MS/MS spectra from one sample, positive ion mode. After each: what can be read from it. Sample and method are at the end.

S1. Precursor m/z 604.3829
207.101 100 C12H15O3+
177.127 90 C12H17O+
263.169 81 C19H21N+•
604.384 81 C34H54NO8+ precursor
475.231 43 C26H35O8+
586.492 21
161.125 19
109.100 16
586.429 16
475.269 14 C27H39O7+
203.145 6
87.043 6 C4H7O2+
514.475 5
80.051 4
Which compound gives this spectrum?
The ion is C34H54NO8+. Confidence 0.98. RT 573 s.

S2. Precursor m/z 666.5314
631.493 100 C39H67O6+ loss of H2O + NH3
648.652 45
339.293 31 C24H37N+•
293.211 25 C18H29O3+
367.251 15 C21H35O5+
391.282 14
385.336 12 C26H43NO+•
613.483 11 C39H65O5+ loss of 2 H2O + NH3
382.379 10
402.354 10
384.408 9
383.397 9
384.323 7
637.428 5
Which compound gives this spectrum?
The ion is C39H72NO7+. Confidence 0.94. RT 592 s.

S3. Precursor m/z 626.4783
333.243 100 C21H33O3+
259.207 54 C18H27O+
609.450 46 C39H61O5+ loss of NH3
591.500 45
573.461 39
591.465 38 C39H61NO3+•
573.487 32
241.201 20
169.086 19 C9H13O3+
591.531 18
626.476 17 C39H64NO5+ precursor
337.278 15 C24H35N+•
608.560 15
183.102 15 C10H15O3+
Which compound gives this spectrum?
The ion is C39H64NO5+. Confidence 0.95. RT 597 s.

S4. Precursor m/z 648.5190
613.484 100 C39H65O5+ loss of H2O + NH3
337.272 32 C21H37O3+
351.255 30 C21H35O4+
335.261 25
277.218 15 C18H29O2+
631.495 14 C39H67O6+ loss of NH3
613.532 12
630.557 7
278.288 7
536.508 7 C34H66NO3+
648.516 6 C39H70NO6+ precursor
241.197 5
279.235 5
109.101 4 C8H13+
Best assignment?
The ion is C39H70NO6+. Confidence 0.99. RT 597 s.

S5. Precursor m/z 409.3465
121.066 100 C8H9O+
409.343 34 C29H45O+ precursor
95.086 19 C7H11+
109.102 18 C8H13+
163.149 16 C12H19+
81.071 16
135.118 15
147.081 14 C10H11O+
83.086 11 C6H11+
69.071 10 C5H9+
177.164 10 C13H21+
135.080 10 C9H11O+
93.071 9
121.100 9 C9H13+
Best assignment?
Ion C29H45O+, likely [M+H]+ of C29H44O; structure open. Likely class: Steroids and steroid derivatives. Confidence 0.91. RT 601 s.
Chance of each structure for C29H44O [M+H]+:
  C=C(C)C(CC)CCC(C)C1CCC2C3CCC4=CC(=O)C=CC4(C)C3CCC12C (in silico): 0.14
  not listed: 0.86

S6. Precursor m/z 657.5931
639.580 100 C42H75N2O2+ loss of H2O
358.310 55 C24H40NO+
384.326 35 C26H42NO+
401.352 27 C26H45N2O+
375.337 26 C24H43N2O+
657.592 21 C42H77N2O3+ precursor
105.070 7 C8H9+
355.297 4 C20H39N2O3+
640.584 3
131.085 2
367.302 2
117.070 1
122.097 1
621.550 1
Annotation?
Ion formula probably C42H77N2O3+. Confidence 0.85. RT 605 s.

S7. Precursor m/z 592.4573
395.366 100 C29H47+
592.463 49 C35H62NO6+ precursor
574.447 31 C35H60NO5+ loss of H2O
255.211 26 C19H27+
83.086 26 C6H11+
334.244 24
352.255 18
574.490 13
95.084 10
574.424 9
269.221 8
311.279 8
81.072 8
85.030 7
Best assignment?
The ion is C35H62NO6+. Likely class: Steroids and steroid derivatives. Confidence 0.92. RT 606 s.

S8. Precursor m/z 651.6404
633.627 100 C41H81N2O2+ loss of H2O
369.386 31 C23H49N2O+
651.637 30 C41H83N2O3+ precursor
381.380 22
616.474 20
616.506 15
592.583 8
364.345 8
617.315 6
381.402 4
133.098 3
117.138 3
171.116 2
145.107 2
What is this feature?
Ion C41H83N2O3+, likely [M+H]+ of C41H82N2O3; structure open. Confidence 0.92. RT 618 s.

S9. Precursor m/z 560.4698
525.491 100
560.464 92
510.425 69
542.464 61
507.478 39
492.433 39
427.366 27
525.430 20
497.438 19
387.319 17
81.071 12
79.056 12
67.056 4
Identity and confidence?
No annotation. RT 618 s.

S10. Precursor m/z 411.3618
121.065 100 C8H9O+
411.359 14 C29H47O+ precursor
147.080 12 C10H11O+
161.095 9
95.086 8 C7H11+
109.102 7 C8H13+
135.080 5 C9H11O+
81.071 4 C6H9+
175.110 4
123.116 3
69.071 3
97.102 3
111.117 3
85.102 3
Annotation?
The ion is C29H47O+. Confidence 1.00. RT 621 s.
Chance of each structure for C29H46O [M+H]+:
  stigmast-1,4-dien-3-one, CCC(CCC(C)C1CCC2C3CCC4=CC(=O)C=CC4(C)C3CCC12C)C(C)C: 0.40
  5DFB5B8A-B23B-476A-A16D-E3081D5A7195, CCC(CCC(C)C1CCC2C3CCC4=CC=CC(=O)C4(C)C3CCC12C)C(C)C: 0.04
  not listed: 0.56

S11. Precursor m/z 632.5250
597.485 100 C39H65O4+ loss of H2O + NH3
615.496 32 C39H67O5+ loss of NH3
337.273 19 C21H37O3+
335.258 12 C21H35O3+
615.519 5
579.492 4
159.118 4
95.090 3
335.245 3
632.529 3 C39H70NO5+ precursor
121.102 3
317.244 2
147.119 2
83.089 1
What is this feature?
Ion C39H70NO5+, likely [M+NH4]+ of C39H66O5; structure open. Likely class: Glycerolipids. Confidence 0.95. RT 637 s.

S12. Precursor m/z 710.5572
710.561 100 C41H76NO8+ precursor
276.270 36 C19H34N+
530.492 35 C35H64NO2+
647.643 30
665.658 23
532.508 9 C35H66NO2+
259.241 8 C19H31+
548.500 8
381.383 7
272.259 6 C16H34NO2+
368.313 5
383.401 4
548.525 3
294.284 2
What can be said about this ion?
The ion is C41H76NO8+. Likely class: Sphingolipids. Confidence 0.94. RT 643 s.

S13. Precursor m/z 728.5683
710.555 100 C41H76NO8+ loss of H2O
276.270 64 C19H34N+
548.504 64 C35H66NO3+
530.494 54 C35H64NO2+
259.244 14 C19H31+
368.318 13 C22H42NO3+
532.508 12 C35H66NO2+
272.258 11 C16H34NO2+
294.279 6 C19H36NO+
518.494 5 C34H64NO2+
277.255 4
310.274 3
350.306 2
566.509 2
Which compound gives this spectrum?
The ion is C41H78NO9+. Likely class: Sphingolipids. Confidence 0.95. RT 643 s.

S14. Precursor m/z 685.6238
667.612 100 C44H79N2O2+ loss of H2O
386.343 48 C26H44NO+
384.327 24 C26H42NO+
403.368 20 C26H47N2O+
685.625 19 C44H81N2O3+ precursor
401.353 18 C26H45N2O+
105.071 5 C8H9+
355.299 3
668.621 2
367.299 2
387.343 2
337.276 1
131.087 1
187.149 1
Annotation?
Ion formula probably C44H81N2O3+. Confidence 0.59. RT 658 s.

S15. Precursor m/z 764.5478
575.503 100 C37H67O4+
665.663 24
738.612 17
647.655 12
747.505 9
584.573 8
102.131 8
747.517 5 C40H76O10P+ loss of NH3
679.594 3
667.585 3
663.520 2
647.626 2
Best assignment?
[M+NH4]+ of PG 34:2, C40H75O10P (rule-based lipid annotation). RT 672 s.

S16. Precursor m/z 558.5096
523.472 100 C33H63O4+ loss of H2O + NH3
540.524 92
299.259 64 C18H35O3+
239.238 61 C16H31O+
415.238 23
267.291 19
111.118 15
273.271 14
89.061 11
133.085 10
133.093 10
95.085 5 C7H11+
71.090 5
117.091 5 C6H13O2+
What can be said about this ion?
Level 3: DG 15:0_15:0 | C33H64O5 | [M+NH4]+. The spectrum gives chain length, not branching or attachment site. RT 681 s.

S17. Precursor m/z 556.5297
538.516 100
556.528 25 C34H70NO4+ precursor
266.283 20 C18H36N+
284.295 20 C18H38NO+
520.506 6 C34H66NO2+ loss of 2 H2O
254.279 4
272.261 3
81.072 2
83.086 1
69.073 1
490.496 1
254.241 1
Best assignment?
Cer 34:0;O3, C34H69NO4, [M+H]+ (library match). Sum composition; the individual chains are not resolved. RT 682 s.

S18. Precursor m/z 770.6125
752.606 100 C44H82NO8+ loss of H2O
572.536 39
304.301 31 C21H38N+
590.530 24 C41H68NO+
590.564 16
287.278 10
717.589 7 C41H81O9+ loss of C3H3N
195.005 6
646.653 5
286.273 5 C17H36NO2+
753.594 5
382.323 5
382.393 4
381.393 4
Annotation?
Ion C44H84NO9+, likely [M+H]+ of C44H83NO9; structure open. Confidence 0.93. RT 684 s.

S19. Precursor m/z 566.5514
548.539 100 C36H70NO2+ loss of H2O
530.522 10
306.314 9 C21H40N+
278.284 9 C19H36N+
531.293 9
284.299 7
310.310 6 C20H40NO+
292.299 5 C20H38N+
109.101 5 C8H13+
302.295 5
195.036 5
507.398 4
133.066 4 C9H9O+
81.071 4
Best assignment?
Ion C36H72NO3+, likely [M+H]+ of C36H71NO3; structure open. Confidence 0.95. RT 687 s.

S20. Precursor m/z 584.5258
549.485 100 C35H65O4+ loss of H2O + NH3
313.274 60 C19H37O3+
311.256 51
566.546 13
548.537 10
339.286 7
584.522 6 C35H70NO5+ precursor
566.512 6 C35H68NO4+ loss of H2O
325.272 4
285.241 4
95.088 3
123.116 3
566.579 3
284.301 3
Identity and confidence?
Lipid: DG 16:0_16:1 (C35H66O5, [M+NH4]+). Double-bond positions are not determined. RT 689 s.

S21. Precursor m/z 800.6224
339.289 100 C21H39O3+
603.532 81 C39H71O4+
665.592 64
800.612 62
701.616 25
621.548 14 C39H73O5+
683.605 14
184.072 12 C9H12O4+•
384.325 12
401.356 12
792.583 11
523.465 7
604.542 4
603.585 3
What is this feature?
Precursor ion composition C45H86NO10+; no structure assigned. RT 691 s.

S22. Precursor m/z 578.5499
322.311 100 C21H40NO+
578.548 74 C37H72NO3+ precursor
560.543 63 C37H70NO2+ loss of H2O
290.284 40 C20H36N+
340.321 31 C21H42NO2+
304.302 19 C21H38N+
542.529 19 C37H68NO+ loss of 2 H2O
270.283 9
308.290 8
278.280 6
81.071 6
97.101 5 C7H13+
366.343 5
109.106 4
What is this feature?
Ion C37H72NO3+, likely [M+H]+ of C37H71NO3; structure open. Confidence 0.96. RT 694 s.

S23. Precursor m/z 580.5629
562.555 100 C37H72NO2+ loss of H2O
580.566 60 C37H74NO3+ precursor
324.326 13 C21H42NO+
256.263 9 C16H34NO+
306.316 9 C21H40N+
544.548 8 C37H70NO+ loss of 2 H2O
322.308 4
342.335 3
323.309 2
353.139 2
292.312 2
109.102 2
95.087 2
81.070 2
What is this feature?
The ion is C37H74NO3+. Confidence 1.00. RT 696 s.

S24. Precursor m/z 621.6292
621.626 100 C40H81N2O2+ precursor
383.399 28 C24H51N2O+
355.366 24
100.112 8 C6H14N+
338.341 8 C22H44NO+
366.371 8
117.139 2 C6H17N2+
334.236 2
352.248 1
384.397 1
267.270 1
256.260 1
619.680 1
Annotation?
Ion C40H81N2O2+, likely [M+H]+ of C40H80N2O2; structure open. Likely class: Fatty Acyls. Confidence 0.99. RT 708 s.
Chance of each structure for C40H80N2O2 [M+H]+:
  CCCCCCCCCCCCCCCCCC(=O)NCCCCCCNC(=O)CCCCCCCCCCCCCCC (in silico): 0.19
  N-[(5R)-5-(hexadecanoylamino)hexyl]octadecanamide, CCCCCCCCCCCCCCCCCC(=O)NCCCCC(C)NC(=O)CCCCCCCCCCCCCCC: 0.07
  N-[(2R)-6-(hexadecanoylamino)hexan-2-yl]octadecanamide, CCCCCCCCCCCCCCCCCC(=O)NC(C)CCCCNC(=O)CCCCCCCCCCCCCCC: 0.04
  not listed: 0.70

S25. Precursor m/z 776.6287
579.535 100 C37H71O4+
327.289 79 C20H39O3+
703.628 23
355.336 19 C26H43+
667.610 17
708.616 16
641.584 15
665.570 15 C41H77O6+
717.642 14
665.612 13 C42H81O5+
299.258 12 C18H35O3+
679.607 10
184.073 10
597.534 10
Best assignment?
Head-group and chain ions give monogalactosyldiacylglycerol: MGDG 17:0_17:0, C43H82O10, [M+NH4]+. The spectrum gives chain length, not branching or attachment site. RT 709 s.

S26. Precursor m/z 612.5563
313.275 100 C19H37O3+
577.515 72
339.288 63 C21H39O3+
577.535 40
594.562 19
133.063 13
355.065 12
357.070 10
107.049 9 C7H7O+
327.282 9
268.993 8
97.100 8
163.077 8
595.330 7
Best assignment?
Fragments are those of a diacylglycerol. Mass fits DG 16:0_18:1, C37H70O5, as [M+NH4]+. RT 722 s.

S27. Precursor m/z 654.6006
636.591 100 C40H78NO4+ loss of H2O
654.601 95 C40H80NO5+ precursor
618.582 23 C40H76NO3+ loss of 2 H2O
280.263 14 C18H34NO+
262.255 13 C18H32N+
298.272 5
600.572 4
163.076 3
263.240 3
245.228 2
398.357 2
356.351 2
107.049 2
159.078 1
Identity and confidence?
Ion C40H80NO5+, likely [M+H]+ of C40H79NO5; structure open. Likely class: Sphingolipids. Confidence 0.94. RT 736 s.

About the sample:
Source given for the study: unidentified soil organisms
MS platform: TripleTOF 5600
Method: positive mode, TripleTOF 5600
Material: soil
Project: Nitrogen deposition soil samples
